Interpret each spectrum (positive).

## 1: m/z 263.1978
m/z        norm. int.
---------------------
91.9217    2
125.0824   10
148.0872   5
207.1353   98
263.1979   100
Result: Ion C13H23N6+, likely [M+H]+ of C13H22N6; structure open. Likely class: Triazines. Confidence 0.93. RT 6.5 min.
Assigned peaks: 125.0824 C5H9N4+; 148.0872 C8H10N3+; 207.1353 C9H15N6+ (C4H8 lost); 263.1979 C13H23N6+ precursor
Ranked candidates for C13H22N6 [M+H]+: CC(C)(C)Nc1nc(NC2CC2)nc(NC2CC2)n1 (in silico) (16%); C=CCNc1nc(NCC=C)nc(NC(C)(C)C)n1 (in silico) (3%); not listed (81%)

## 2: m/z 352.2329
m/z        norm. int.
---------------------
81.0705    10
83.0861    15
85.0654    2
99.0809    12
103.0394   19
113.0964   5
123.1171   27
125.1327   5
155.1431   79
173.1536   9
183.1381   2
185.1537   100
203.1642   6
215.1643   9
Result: Ion C16H34NO7+, likely [M+NH4]+ of C16H30O7; structure open. Likely class: Carboxylic acids and derivatives. Confidence 0.99. RT 10.4 min.
Assigned peaks: 81.0705 C6H9+; 83.0861 C6H11+; 99.0809 C6H11O+; 103.0394 C4H7O3+; 113.0964 C7H13O+; 123.1171 C9H15+; 125.1327 C9H17+; 155.1431 C10H19O+; 173.1536 C10H21O2+; 185.1537 C11H21O2+; 203.1642 C11H23O3+; 215.1643 C12H23O3+

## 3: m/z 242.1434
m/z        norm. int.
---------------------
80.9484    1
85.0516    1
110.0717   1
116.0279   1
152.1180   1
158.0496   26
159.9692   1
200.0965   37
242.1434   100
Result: Level 2: Prometryn | C10H19N5S | [M+H]+ | CSc1nc(NC(C)C)nc(NC(C)C)n1. Class: Triazines. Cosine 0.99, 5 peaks. RT 7.3 min.
Assigned peaks: 110.0717 C5H8N3+; 116.0279 C3H6N3S+; 152.1180 C8H14N3+ (C2H6N2S lost); 200.0965 C7H14N5S+ (C3H6 lost); 242.1434 C10H20N5S+ precursor

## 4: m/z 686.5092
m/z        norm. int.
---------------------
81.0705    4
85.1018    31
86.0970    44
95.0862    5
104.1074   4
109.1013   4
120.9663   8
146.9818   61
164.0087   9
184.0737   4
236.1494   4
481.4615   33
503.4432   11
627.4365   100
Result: Ion C36H74NNaO7P+, likely [M+Na]+ of C36H74NO7P; structure open. Likely class: Glycerophospholipids. Confidence 0.96. RT 10.7 min.
Assigned peaks: 81.0705 C6H9+; 85.1018 C6H13+; 86.0970 C5H12N+; 95.0862 C7H11+; 104.1074 C5H14NO+; 109.1013 C8H13+; 146.9818 C2H5NaO4P+; 164.0087 C2H8NNaO4P+; 627.4365 C33H65NaO7P+ (C3H9N lost)

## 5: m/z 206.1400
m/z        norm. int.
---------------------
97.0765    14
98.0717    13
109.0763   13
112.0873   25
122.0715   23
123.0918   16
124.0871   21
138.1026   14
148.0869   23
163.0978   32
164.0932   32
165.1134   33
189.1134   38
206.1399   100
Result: The ion is C10H16N5+. Confidence 0.97. RT 11.4 min.
Assigned peaks: 97.0765 C5H9N2+; 98.0717 C4H8N3+; 109.0763 C6H9N2+ (C4H7N3 lost); 112.0873 C5H10N3+ (C5H6N2 lost); 122.0715 C6H8N3+ (C4H8N2 lost); 123.0918 C7H11N2+ (C3H5N3 lost); 124.0871 C6H10N3+ (C4H6N2 lost); 138.1026 C7H12N3+ (C3H4N2 lost); 148.0869 C8H10N3+ (C2H6N2 lost); 163.0978 C8H11N4+ (C2H5N lost); 164.0932 C7H10N5+ (C3H6 lost); 165.1134 C8H13N4+ (C2H3N lost); 189.1134 C10H13N4+ (NH3 lost); 206.1399 C10H16N5+ precursor

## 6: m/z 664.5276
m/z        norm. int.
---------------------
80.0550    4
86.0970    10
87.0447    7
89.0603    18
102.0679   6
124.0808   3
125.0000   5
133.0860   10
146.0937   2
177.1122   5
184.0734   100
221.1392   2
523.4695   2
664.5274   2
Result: Lipid: PC O-28:0 (C36H74NO7P, [M+H]+). Sum composition; the individual chains are not resolved. RT 9.6 min.
Assigned peaks: 86.0970 C5H12N+; 87.0447 C4H7O2+; 125.0000 C2H6O4P+; 184.0734 C5H15NO4P+; 664.5274 C36H75NO7P+ precursor

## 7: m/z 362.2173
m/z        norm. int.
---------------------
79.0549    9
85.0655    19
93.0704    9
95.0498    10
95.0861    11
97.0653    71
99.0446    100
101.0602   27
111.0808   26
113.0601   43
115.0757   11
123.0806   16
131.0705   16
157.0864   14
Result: The ion is C17H32NO7+. Confidence 0.97. RT 9.4 min.
Assigned peaks: 79.0549 C6H7+; 85.0655 C5H9O+; 93.0704 C7H9+; 95.0498 C6H7O+; 95.0861 C7H11+; 97.0653 C6H9O+; 99.0446 C5H7O2+; 101.0602 C5H9O2+; 111.0808 C7H11O+; 113.0601 C6H9O2+; 115.0757 C6H11O2+; 123.0806 C8H11O+; 131.0705 C6H11O3+; 157.0864 C8H13O3+

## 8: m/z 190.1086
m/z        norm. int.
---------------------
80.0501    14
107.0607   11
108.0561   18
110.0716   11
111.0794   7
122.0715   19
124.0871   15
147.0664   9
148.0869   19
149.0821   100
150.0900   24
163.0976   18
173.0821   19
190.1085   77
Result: The ion is C9H12N5+. Confidence 0.99. RT 11.1 min.
Assigned peaks: 80.0501 C5H6N+; 107.0607 C6H7N2+ (C3H5N3 lost); 108.0561 C5H6N3+ (C4H6N2 lost); 110.0716 C5H8N3+ (C4H4N2 lost); 122.0715 C6H8N3+ (C3H4N2 lost); 124.0871 C6H10N3+ (C3H2N2 lost); 147.0664 C7H7N4+ (C2H5N lost); 148.0869 C8H10N3+ (CH2N2 lost); 149.0821 C7H9N4+ (C2H3N lost); 150.0900 C7H10N4+•; 163.0976 C8H11N4+ (HCN lost); 173.0821 C9H9N4+ (NH3 lost); 190.1085 C9H12N5+ precursor

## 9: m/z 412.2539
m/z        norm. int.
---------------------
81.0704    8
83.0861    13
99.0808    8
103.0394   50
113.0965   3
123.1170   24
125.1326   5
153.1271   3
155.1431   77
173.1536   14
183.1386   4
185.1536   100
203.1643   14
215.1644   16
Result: Ion C18H38NO9+, likely [M+NH4]+ of C18H34O9; structure open. Confidence 0.96. RT 11.0 min.
Assigned peaks: 81.0704 C6H9+; 83.0861 C6H11+; 99.0808 C6H11O+; 103.0394 C4H7O3+; 123.1170 C9H15+; 125.1326 C9H17+; 155.1431 C10H19O+; 173.1536 C10H21O2+; 185.1536 C11H21O2+; 203.1643 C11H23O3+; 215.1644 C12H23O3+

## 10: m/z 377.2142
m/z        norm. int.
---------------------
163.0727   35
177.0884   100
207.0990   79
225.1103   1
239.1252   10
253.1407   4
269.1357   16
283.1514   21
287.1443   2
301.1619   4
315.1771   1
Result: C14H28N6O6, [M+H]+, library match (level 2). SMILES n1c(N(CO)COC)nc(N(COC)COC)nc1N(COC)COC. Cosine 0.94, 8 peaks. RT 7.0 min.
Assigned peaks: 239.1252 C8H19N2O6+; 253.1407 C9H21N2O6+; 283.1514 C11H19N6O3+ (C3H10O3 lost); 301.1619 C11H21N6O4+ (C3H8O2 lost)

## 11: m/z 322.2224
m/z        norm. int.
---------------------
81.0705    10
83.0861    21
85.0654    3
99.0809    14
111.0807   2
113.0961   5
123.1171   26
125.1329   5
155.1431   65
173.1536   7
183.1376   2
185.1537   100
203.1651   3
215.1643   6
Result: Ion C15H32NO6+, likely [M+NH4]+ of C15H28O6; structure open. Confidence 0.98. RT 10.4 min.
Assigned peaks: 81.0705 C6H9+; 83.0861 C6H11+; 99.0809 C6H11O+; 113.0961 C7H13O+; 123.1171 C9H15+; 125.1329 C9H17+; 155.1431 C10H19O+; 173.1536 C10H21O2+; 185.1537 C11H21O2+; 215.1643 C12H23O3+
Ranked candidates for C15H28O6 [M+NH4]+: 9-(acetyloxymethoxy)nonoxymethyl acetate, CC(=O)OCOCCCCCCCCCOCOC(C)=O (16%); not listed (84%)

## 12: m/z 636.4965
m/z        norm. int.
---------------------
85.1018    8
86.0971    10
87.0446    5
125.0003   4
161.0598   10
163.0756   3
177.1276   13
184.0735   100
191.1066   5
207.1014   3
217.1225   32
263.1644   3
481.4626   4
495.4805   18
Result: The ion is C34H71NO7P+. Likely class: Glycerophospholipids. Confidence 0.99. RT 10.5 min.
Assigned peaks: 85.1018 C6H13+; 86.0971 C5H12N+; 87.0446 C4H7O2+; 125.0003 C2H6O4P+; 161.0598 C10H9O2+; 177.1276 C12H17O+; 184.0735 C5H15NO4P+; 191.1066 C12H15O2+; 217.1225 C14H17O2+; 481.4626 C31H61O3+; 495.4805 C32H63O3+

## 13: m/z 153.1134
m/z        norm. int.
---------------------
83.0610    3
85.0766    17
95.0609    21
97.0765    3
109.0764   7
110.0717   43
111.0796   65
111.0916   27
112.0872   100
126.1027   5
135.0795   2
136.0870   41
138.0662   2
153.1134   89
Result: The ion is C7H13N4+. Confidence 1.00. RT 11.3 min.
Assigned peaks: 85.0766 C4H9N2+ (C3H4N2 lost); 95.0609 C5H7N2+ (C2H6N2 lost); 109.0764 C6H9N2+ (CH4N2 lost); 110.0717 C5H8N3+ (C2H5N lost); 111.0916 C6H11N2+ (CH2N2 lost); 112.0872 C5H10N3+ (C2H3N lost); 126.1027 C6H12N3+ (HCN lost); 136.0870 C7H10N3+ (NH3 lost); 153.1134 C7H13N4+ precursor

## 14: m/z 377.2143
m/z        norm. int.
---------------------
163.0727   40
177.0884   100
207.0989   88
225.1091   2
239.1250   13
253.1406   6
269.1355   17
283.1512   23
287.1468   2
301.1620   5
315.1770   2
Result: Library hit: COCN(CO)c1nc(N(COC)COC)nc(N(COC)COC)n1; C14H28N6O6; [M+H]+. Regioisomers cannot be ruled out by MS2. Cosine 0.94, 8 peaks. RT 5.9 min.
Assigned peaks: 225.1091 C7H17N2O6+; 239.1250 C8H19N2O6+; 253.1406 C9H21N2O6+; 287.1468 C10H19N6O4+ (C4H10O2 lost); 301.1620 C11H21N6O4+ (C3H8O2 lost)

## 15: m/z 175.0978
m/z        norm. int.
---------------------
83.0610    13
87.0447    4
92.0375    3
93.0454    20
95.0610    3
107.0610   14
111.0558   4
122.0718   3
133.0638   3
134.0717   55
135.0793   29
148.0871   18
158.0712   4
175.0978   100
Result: The ion is C9H11N4+. Confidence 0.97. RT 11.4 min.
Assigned peaks: 83.0610 C4H7N2+ (C5H4N2 lost); 93.0454 C5H5N2+ (C4H6N2 lost); 95.0610 C5H7N2+ (C4H4N2 lost); 107.0610 C6H7N2+ (C3H4N2 lost); 122.0718 C6H8N3+ (C3H3N lost); 134.0717 C7H8N3+ (C2H3N lost); 135.0793 C7H9N3+•; 148.0871 C8H10N3+ (HCN lost); 158.0712 C9H8N3+ (NH3 lost); 175.0978 C9H11N4+ precursor

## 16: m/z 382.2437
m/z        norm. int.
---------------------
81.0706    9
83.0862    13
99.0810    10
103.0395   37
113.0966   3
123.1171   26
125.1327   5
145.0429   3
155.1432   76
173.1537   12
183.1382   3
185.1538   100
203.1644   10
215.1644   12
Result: Ion C17H36NO8+, likely [M+NH4]+ of C17H32O8; structure open. Confidence 0.96. RT 10.4 min.
Assigned peaks: 81.0706 C6H9+; 83.0862 C6H11+; 99.0810 C6H11O+; 103.0395 C4H7O3+; 123.1171 C9H15+; 125.1327 C9H17+; 155.1432 C10H19O+; 173.1537 C10H21O2+; 185.1538 C11H21O2+; 203.1644 C11H23O3+; 215.1644 C12H23O3+

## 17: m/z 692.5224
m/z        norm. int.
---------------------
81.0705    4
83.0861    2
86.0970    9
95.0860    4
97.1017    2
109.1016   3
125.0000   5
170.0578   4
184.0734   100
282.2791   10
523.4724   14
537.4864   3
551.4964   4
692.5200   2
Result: Fragments are those of a phosphatidylcholine. Mass fits PC 29:0, C37H74NO8P, as [M+H]+. Only the total of carbons and double bonds is known. RT 11.0 min.
Assigned peaks: 86.0970 C5H12N+; 125.0000 C2H6O4P+; 170.0578 C4H13NO4P+; 184.0734 C5H15NO4P+; 523.4724 C33H63O4+; 692.5200 C37H75NO8P+ precursor

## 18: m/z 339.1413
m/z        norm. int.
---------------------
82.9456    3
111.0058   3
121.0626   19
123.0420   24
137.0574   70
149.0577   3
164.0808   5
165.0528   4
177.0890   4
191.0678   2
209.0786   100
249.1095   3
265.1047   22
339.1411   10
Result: Ion C15H24NaO7+, likely [M+Na]+ of C15H24O7; structure open. Confidence 0.93. RT 7.0 min.
Assigned peaks: 121.0626 C6H10NaO+; 123.0420 C5H8NaO2+; 137.0574 C6H10NaO2+; 165.0528 C7H10NaO3+; 177.0890 C9H14NaO2+; 209.0786 C9H14NaO4+; 265.1047 C12H18NaO5+ (C3H6O2 lost); 339.1411 C15H24NaO7+ precursor

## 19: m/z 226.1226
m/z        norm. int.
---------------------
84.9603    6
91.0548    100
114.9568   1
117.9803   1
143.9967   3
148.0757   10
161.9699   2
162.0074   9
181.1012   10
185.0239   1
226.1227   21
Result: The ion is C15H16NO+. Confidence 1.00. RT 9.0 min.
Assigned peaks: 91.0548 C7H7+; 148.0757 C9H10NO+ (C6H6 lost); 181.1012 C14H13+ (CH3NO lost); 226.1227 C15H16NO+ precursor

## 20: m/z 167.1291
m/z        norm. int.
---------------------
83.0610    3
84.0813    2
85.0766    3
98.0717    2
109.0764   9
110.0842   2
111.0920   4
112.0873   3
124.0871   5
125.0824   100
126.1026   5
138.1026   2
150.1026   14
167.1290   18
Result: Ion C8H15N4+, likely [M+H]+ of C8H14N4; structure open. Confidence 0.89. RT 11.1 min.
Assigned peaks: 109.0764 C6H9N2+ (C2H6N2 lost); 124.0871 C6H10N3+ (C2H5N lost); 125.0824 C5H9N4+ (C3H6 lost); 126.1026 C6H12N3+ (C2H3N lost); 150.1026 C8H12N3+ (NH3 lost); 167.1290 C8H15N4+ precursor

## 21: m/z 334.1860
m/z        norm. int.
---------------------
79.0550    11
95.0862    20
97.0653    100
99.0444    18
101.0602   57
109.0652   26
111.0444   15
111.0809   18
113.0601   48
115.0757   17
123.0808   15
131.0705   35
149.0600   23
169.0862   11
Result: Ion C15H28NO7+, likely [M+NH4]+ of C15H24O7; structure open. Confidence 0.89. RT 7.1 min.
Assigned peaks: 79.0550 C6H7+; 95.0862 C7H11+; 97.0653 C6H9O+; 99.0444 C5H7O2+; 101.0602 C5H9O2+; 109.0652 C7H9O+; 111.0444 C6H7O2+; 111.0809 C7H11O+; 113.0601 C6H9O2+; 115.0757 C6H11O2+; 123.0808 C8H11O+; 131.0705 C6H11O3+; 149.0600 C9H9O2+; 169.0862 C9H13O3+
Ranked candidates for C15H24O7 [M+NH4]+: CC1(C)OCC(C2OC(C)(C)OC2C2OC(C)(C)OC2=O)O1 (11%); not listed (89%)

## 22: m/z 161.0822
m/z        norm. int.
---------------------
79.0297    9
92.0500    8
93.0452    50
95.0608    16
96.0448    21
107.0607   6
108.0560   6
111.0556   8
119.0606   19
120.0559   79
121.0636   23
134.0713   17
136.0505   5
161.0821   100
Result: The ion is C8H9N4+. Confidence 1.00. RT 0.4 min.
Assigned peaks: 79.0297 C4H3N2+ (C4H6N2 lost); 92.0500 C6H6N+ (C2H3N3 lost); 93.0452 C5H5N2+ (C3H4N2 lost); 95.0608 C5H7N2+ (C3H2N2 lost); 107.0607 C6H7N2+ (C2H2N2 lost); 108.0560 C5H6N3+ (C3H3N lost); 119.0606 C7H7N2+ (CH2N2 lost); 120.0559 C6H6N3+ (C2H3N lost); 121.0636 C6H7N3+•; 134.0713 C7H8N3+ (HCN lost); 161.0821 C8H9N4+ precursor

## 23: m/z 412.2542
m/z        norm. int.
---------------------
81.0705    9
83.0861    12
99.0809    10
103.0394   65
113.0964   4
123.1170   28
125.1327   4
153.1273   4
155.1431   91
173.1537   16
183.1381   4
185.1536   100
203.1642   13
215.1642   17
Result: Ion C18H38NO9+, likely [M+NH4]+ of C18H34O9; structure open. Confidence 0.96. RT 10.4 min.
Assigned peaks: 81.0705 C6H9+; 83.0861 C6H11+; 99.0809 C6H11O+; 103.0394 C4H7O3+; 123.1170 C9H15+; 125.1327 C9H17+; 155.1431 C10H19O+; 173.1537 C10H21O2+; 185.1536 C11H21O2+; 203.1642 C11H23O3+; 215.1642 C12H23O3+

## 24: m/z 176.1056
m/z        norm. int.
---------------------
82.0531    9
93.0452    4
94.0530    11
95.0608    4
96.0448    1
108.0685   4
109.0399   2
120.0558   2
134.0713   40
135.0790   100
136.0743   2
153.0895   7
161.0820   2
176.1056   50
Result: Unassigned. RT 11.4 min.

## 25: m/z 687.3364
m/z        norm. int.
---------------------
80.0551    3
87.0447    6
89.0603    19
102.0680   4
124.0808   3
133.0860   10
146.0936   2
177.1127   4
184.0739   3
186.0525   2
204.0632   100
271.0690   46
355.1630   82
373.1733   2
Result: The ion is C36H48N4NaO8+. Likely class: Benzene and substituted derivatives. Confidence 0.97. RT 9.8 min.
Assigned peaks: 87.0447 C4H7O2+

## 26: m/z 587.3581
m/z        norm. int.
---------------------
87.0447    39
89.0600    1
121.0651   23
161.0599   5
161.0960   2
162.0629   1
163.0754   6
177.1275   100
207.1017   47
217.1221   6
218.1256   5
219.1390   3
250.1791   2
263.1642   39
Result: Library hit: Cc1cc(CCC(=O)OCCOCCOCCOC(=O)CCc2cc(C)c(O)c(C(C)(C)C)c2)cc(C(C)(C)C)c1O; C34H50O8; [M+H]+. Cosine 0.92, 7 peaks. RT 10.7 min.
Assigned peaks: 87.0447 C4H7O2+; 121.0651 C8H9O+; 163.0754 C10H11O2+; 177.1275 C12H17O+; 207.1017 C12H15O3+; 219.1390 C14H19O2+; 263.1642 C16H23O3+

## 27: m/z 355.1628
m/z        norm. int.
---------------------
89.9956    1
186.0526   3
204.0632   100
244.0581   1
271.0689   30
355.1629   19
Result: [M+Na]+, C18H24N2O4, CCC(C)(CC)c1cc(NC(=O)c2c(OC)cccc2OC)on1, Isoxaben [level 2]. Class: Benzenoids > Benzene and substituted derivatives. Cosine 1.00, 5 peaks. Possibly an in-source product of scan 25. RT 9.8 min.
Assigned peaks: 89.9956 C3HNNaO+; 186.0526 C9H9NNaO2+; 204.0632 C9H11NNaO3+; 244.0581 C11H11NNaO4+; 355.1629 C18H24N2NaO4+ precursor

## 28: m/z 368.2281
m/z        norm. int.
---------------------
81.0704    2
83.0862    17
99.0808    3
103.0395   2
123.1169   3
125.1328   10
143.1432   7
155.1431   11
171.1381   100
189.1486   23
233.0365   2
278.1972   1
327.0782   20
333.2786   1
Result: Ion C16H34NO8+, likely [M+NH4]+ of C16H30O8; structure open. Confidence 0.94. RT 10.2 min.
Assigned peaks: 83.0862 C6H11+; 125.1328 C9H17+; 143.1432 C9H19O+; 155.1431 C10H19O+; 171.1381 C10H19O2+; 189.1486 C10H21O3+

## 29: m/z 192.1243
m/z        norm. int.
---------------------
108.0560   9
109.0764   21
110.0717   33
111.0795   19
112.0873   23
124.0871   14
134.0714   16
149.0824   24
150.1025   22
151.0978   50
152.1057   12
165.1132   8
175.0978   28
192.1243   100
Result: The ion is C9H14N5+. Confidence 0.98. RT 11.3 min.
Assigned peaks: 108.0560 C5H6N3+ (C4H8N2 lost); 109.0764 C6H9N2+ (C3H5N3 lost); 110.0717 C5H8N3+ (C4H6N2 lost); 112.0873 C5H10N3+ (C4H4N2 lost); 124.0871 C6H10N3+ (C3H4N2 lost); 134.0714 C7H8N3+ (C2H6N2 lost); 149.0824 C7H9N4+ (C2H5N lost); 150.1025 C8H12N3+ (CH2N2 lost); 151.0978 C7H11N4+ (C2H3N lost); 152.1057 C7H12N4+•; 165.1132 C8H13N4+ (HCN lost); 175.0978 C9H11N4+ (NH3 lost); 192.1243 C9H14N5+ precursor

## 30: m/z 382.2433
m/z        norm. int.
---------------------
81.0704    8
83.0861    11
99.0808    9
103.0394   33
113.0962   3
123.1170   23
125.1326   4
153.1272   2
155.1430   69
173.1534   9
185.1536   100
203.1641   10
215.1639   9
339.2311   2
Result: Ion C17H36NO8+, likely [M+NH4]+ of C17H32O8; structure open. Confidence 0.96. RT 11.0 min.
Assigned peaks: 81.0704 C6H9+; 83.0861 C6H11+; 99.0808 C6H11O+; 103.0394 C4H7O3+; 123.1170 C9H15+; 155.1430 C10H19O+; 173.1534 C10H21O2+; 185.1536 C11H21O2+; 203.1641 C11H23O3+
